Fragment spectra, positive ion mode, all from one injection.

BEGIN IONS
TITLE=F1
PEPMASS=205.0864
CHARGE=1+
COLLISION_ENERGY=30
87.044 6 C4H7O2+
145.065 2 C10H9O+ loss of C2H4O2
149.024 1 C8H5O3+ loss of C4H8
163.076 6 C10H11O2+ loss of C2H2O
197.166 1
205.086 100 C12H13O3+ (precursor)
END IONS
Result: Composition C12H13O3+; not identified further. Elutes at 61 s.

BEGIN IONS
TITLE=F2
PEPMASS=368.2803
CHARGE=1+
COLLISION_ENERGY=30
55.055 14 C4H7+
57.070 5 C4H9+
67.054 49 C5H7+
69.070 14 C5H9+
71.050 5 C4H7O+
81.070 100 C6H9+
83.086 37 C6H11+
85.065 6 C5H9O+
95.086 58 C7H11+
97.065 7 C6H9O+
97.101 30 C7H13+
107.085 11 C8H11+
109.101 39 C8H13+
111.081 7 C7H11O+
119.086 16 C9H11+
121.101 6 C9H13+
123.117 69 C9H15+
133.102 18 C10H13+
137.096 5 C9H13O+
141.128 17 C9H17O+
147.118 5 C11H15+
151.149 12 C11H19+
175.149 57 C13H19+
193.159 47 C13H21O+
211.170 23 C13H23O2+
228.196 61 C13H26NO2+
229.180 14 C13H25O3+
350.307 27
END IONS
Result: Composition C21H38NO4+; not identified further. Elutes at 62 s.

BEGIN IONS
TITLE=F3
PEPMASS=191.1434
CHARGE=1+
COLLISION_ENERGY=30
67.054 5 C5H7+
79.054 7 C6H7+
81.070 14 C6H9+
91.054 7 C7H7+
93.070 22 C7H9+ loss of C6H10O
95.086 10 C7H11+ loss of C6H8O
97.065 5 C6H9O+ loss of C7H10
105.070 5 C8H9+ loss of C5H10O
107.086 25 C8H11+ loss of C5H8O
109.065 4 C7H9O+ loss of C6H10
117.070 4 C9H9+ loss of C4H10O
119.086 4 C9H11+ loss of C4H8O
121.101 4 C9H13+ loss of C4H6O
131.086 25 C10H11+ loss of C3H8O
133.101 4 C10H13+ loss of C3H6O
145.101 7 C11H13+ loss of C2H6O
147.117 19 C11H15+ loss of C2H4O
149.133 3
163.148 6 C12H19+ loss of CO
173.133 85 C13H17+ loss of H2O
191.143 100 C13H19O+ (precursor)
END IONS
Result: Composition C13H19O+; not identified further. Elutes at 62 s.

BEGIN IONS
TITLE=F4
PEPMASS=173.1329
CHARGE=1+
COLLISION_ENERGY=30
79.054 2 C6H7+ loss of C7H10
81.070 2 C6H9+ loss of C7H8
91.054 5 C7H7+ loss of C6H10
93.070 2 C7H9+ loss of C6H8
95.086 2
105.070 4 C8H9+ loss of C5H8
117.070 6 C9H9+ loss of C4H8
119.086 3 C9H11+ loss of C4H6
131.086 43 C10H11+ loss of C3H6
145.101 8 C11H13+ loss of C2H4
173.133 100 C13H17+ (precursor)
END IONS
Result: Composition C13H17+; not identified further. Elutes at 62 s.

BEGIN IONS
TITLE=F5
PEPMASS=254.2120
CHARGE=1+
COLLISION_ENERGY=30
55.055 8 C4H7+
57.070 11 C4H9+
67.054 37 C5H7+
69.070 23 C5H9+
79.054 13 C6H7+
81.070 76 C6H9+
83.086 26 C6H11+
93.070 21 C7H9+
95.086 100 C7H11+
97.065 10 C6H9O+
97.101 14 C7H13+
107.086 22 C8H11+
109.101 62 C8H13+
111.081 9 C7H11O+
119.086 15 C9H11+
121.101 45 C9H13+
123.117 18 C9H15+
133.102 12 C10H13+
135.117 47 C10H15+
137.096 11 C9H13O+
145.102 13
149.132 8 C11H17+
191.180 11 C14H23+ loss of CH5NO2
201.164 41 C15H21+ loss of 2 H2O + NH3
219.175 21 C15H23O+ loss of H2O + NH3
236.201 8 C15H26NO+ loss of H2O
237.186 51 C15H25O2+ loss of NH3
254.212 62 C15H28NO2+ (precursor)
END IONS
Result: Composition C15H28NO2+; not identified further. Elutes at 62 s.

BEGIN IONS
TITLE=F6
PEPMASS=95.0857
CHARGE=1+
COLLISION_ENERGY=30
55.055 25 C4H7+ loss of C3H4
65.039 3
67.054 82 C5H7+ loss of C2H4
93.070 14
95.086 100 C7H11+ (precursor)
END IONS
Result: Composition C7H11+; not identified further. Elutes at 63 s.

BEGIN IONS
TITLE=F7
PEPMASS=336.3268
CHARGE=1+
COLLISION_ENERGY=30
55.055 20 C4H7+
57.070 22 C4H9+
67.054 27 C5H7+
69.070 44 C5H9+
71.086 14 C5H11+
81.070 63 C6H9+
83.086 50 C6H11+
93.070 11 C7H9+
95.086 63 C7H11+
97.101 40 C7H13+
100.076 11 C5H10NO+
107.086 12 C8H11+
109.101 43 C8H13+
111.081 9 C7H11O+
111.117 19 C8H15+
114.091 14 C6H12NO+
119.086 11 C9H11+
121.101 23 C9H13+
123.117 28 C9H15+
133.102 16 C10H13+
135.117 22 C10H15+
137.133 12 C10H17+
147.117 14 C11H15+
149.133 11 C11H17+
161.133 11 C12H17+
301.290 41 C22H37+ loss of H2O + NH3
319.300 100 C22H39O+ loss of NH3
336.328 81 C22H42NO+ (precursor)
END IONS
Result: Composition C22H42NO+; not identified further. Elutes at 63 s.

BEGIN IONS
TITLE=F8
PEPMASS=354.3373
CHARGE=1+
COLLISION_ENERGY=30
55.055 27 C4H7+
57.070 48 C4H9+
67.055 25 C5H7+
69.070 78 C5H9+
71.086 41 C5H11+
81.070 65 C6H9+
83.086 92 C6H11+
85.101 20 C6H13+
95.086 61 C7H11+
97.101 100 C7H13+
109.101 39 C8H13+
111.117 47 C8H15+
121.101 18 C9H13+
123.117 22 C9H15+
125.133 22 C9H17+
133.101 11
135.117 15 C10H15+
147.117 16
149.133 12 C11H17+
161.133 12
175.149 12
189.055 20
274.144 34
301.290 23
319.300 54 C22H39O+ loss of H2O + NH3
336.327 22
337.309 20
354.337 49 C22H44NO2+ (precursor)
END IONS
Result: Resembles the [M+H]+ spectrum of FA 22:1 amide (m/z 338.3417); the precursor differs by +O. So [M+H]+ of C22H43NO2. The scaffold is a hypothesis. Elutes at 64 s.

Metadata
Source: Homo sapiens
MS platform: Thermo Q Exactive Plus Orbitrap
Study design: Jejunal lumen fluid was sampled from one human subject at about 30 minute intervals over 8 hours. Metabolite profiles across time give insight into gastrointestinal function, with diet and acetaminophen intake recorded.
Material: jejunum lumen supernatant
Method: HILIC, positive mode
Time: time point 14
Sample metadata: factor: Time point 14
Dataset: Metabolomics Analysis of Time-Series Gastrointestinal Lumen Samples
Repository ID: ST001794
